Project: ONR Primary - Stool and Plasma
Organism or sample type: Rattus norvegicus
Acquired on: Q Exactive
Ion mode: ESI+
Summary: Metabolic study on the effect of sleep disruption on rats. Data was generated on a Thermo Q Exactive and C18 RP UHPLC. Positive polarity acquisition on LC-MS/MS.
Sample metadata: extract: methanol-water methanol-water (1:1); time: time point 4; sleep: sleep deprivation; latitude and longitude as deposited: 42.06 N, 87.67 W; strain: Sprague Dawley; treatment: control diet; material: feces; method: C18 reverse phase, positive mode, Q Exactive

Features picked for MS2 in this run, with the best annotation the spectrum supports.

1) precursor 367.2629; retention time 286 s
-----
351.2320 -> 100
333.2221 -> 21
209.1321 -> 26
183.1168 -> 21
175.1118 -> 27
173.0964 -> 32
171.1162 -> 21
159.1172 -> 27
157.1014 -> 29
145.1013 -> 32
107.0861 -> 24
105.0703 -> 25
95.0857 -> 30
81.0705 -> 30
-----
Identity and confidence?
Tentative composition C25H35O2+.
Fragment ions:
  81.0705: C6H9+
  95.0857: C7H11+
  105.0703: C8H9+
  107.0861: C8H11+
  145.1013: C11H13+
  157.1014: C12H13+
  159.1172: C12H15+
  171.1162: C13H15+
  173.0964: C12H13O+
  175.1118: C12H15O+
  183.1168: C14H15+
  209.1321: C16H17+
  333.2221: C24H29O+ (CH6O lost)
  351.2320: C24H31O2+ (CH4 lost)

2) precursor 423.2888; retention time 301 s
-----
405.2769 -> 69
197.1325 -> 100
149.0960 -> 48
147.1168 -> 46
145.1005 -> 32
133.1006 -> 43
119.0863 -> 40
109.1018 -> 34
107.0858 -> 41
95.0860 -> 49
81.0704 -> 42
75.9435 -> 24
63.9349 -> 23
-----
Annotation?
The ion is C28H39O3+.
Fragment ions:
  81.0704: C6H9+
  95.0860: C7H11+
  107.0858: C8H11+
  109.1018: C8H13+
  119.0863: C9H11+
  133.1006: C10H13+
  145.1005: C11H13+
  147.1168: C11H15+
  149.0960: C10H13O+
  197.1325: C15H17+

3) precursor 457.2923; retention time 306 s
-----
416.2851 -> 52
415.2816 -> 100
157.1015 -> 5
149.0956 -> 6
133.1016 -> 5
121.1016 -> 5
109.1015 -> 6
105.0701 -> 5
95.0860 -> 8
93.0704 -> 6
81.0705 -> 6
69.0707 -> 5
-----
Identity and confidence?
Likely formula C26H42O5 ([M+Na]+, ion C26H42NaO5+).
Fragment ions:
  69.0707: C5H9+
  81.0705: C6H9+
  93.0704: C7H9+
  95.0860: C7H11+
  105.0701: C8H9+
  109.1015: C8H13+
  121.1016: C9H13+
  133.1016: C10H13+
  149.0956: C10H13O+
  157.1015: C12H13+
  415.2816: C24H40NaO4+ (C2H2O lost)

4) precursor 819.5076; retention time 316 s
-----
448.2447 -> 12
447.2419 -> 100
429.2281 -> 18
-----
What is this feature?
Unassigned.

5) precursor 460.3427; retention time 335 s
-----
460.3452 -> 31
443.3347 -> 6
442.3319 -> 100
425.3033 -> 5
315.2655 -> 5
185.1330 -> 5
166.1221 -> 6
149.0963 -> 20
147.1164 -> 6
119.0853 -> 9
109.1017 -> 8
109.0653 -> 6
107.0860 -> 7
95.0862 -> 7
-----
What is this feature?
The ion is C28H46NO4+.
Fragment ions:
  95.0862: C7H11+
  107.0860: C8H11+
  109.0653: C7H9O+
  109.1017: C8H13+
  119.0853: C9H11+
  147.1164: C11H15+
  149.0963: C10H13O+
  166.1221: C10H16NO+
  185.1330: C14H17+
  442.3319: C28H44NO3+ (H2O lost)
  460.3452: precursor

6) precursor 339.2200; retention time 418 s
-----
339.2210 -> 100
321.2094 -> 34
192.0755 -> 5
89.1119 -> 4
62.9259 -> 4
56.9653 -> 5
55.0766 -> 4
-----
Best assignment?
Unassigned.

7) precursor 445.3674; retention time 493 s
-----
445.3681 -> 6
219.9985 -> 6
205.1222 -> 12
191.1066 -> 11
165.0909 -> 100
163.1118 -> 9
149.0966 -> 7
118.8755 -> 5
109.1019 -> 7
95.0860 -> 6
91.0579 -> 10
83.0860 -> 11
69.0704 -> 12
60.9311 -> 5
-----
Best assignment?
The ion is C29H49O3+. Likely class: Prenol lipids.
Fragment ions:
  69.0704: C5H9+
  83.0860: C6H11+
  95.0860: C7H11+
  109.1019: C8H13+
  149.0966: C10H13O+
  163.1118: C11H15O+
  165.0909: C10H13O2+
  191.1066: C12H15O2+
  205.1222: C13H17O2+
  445.3681: precursor
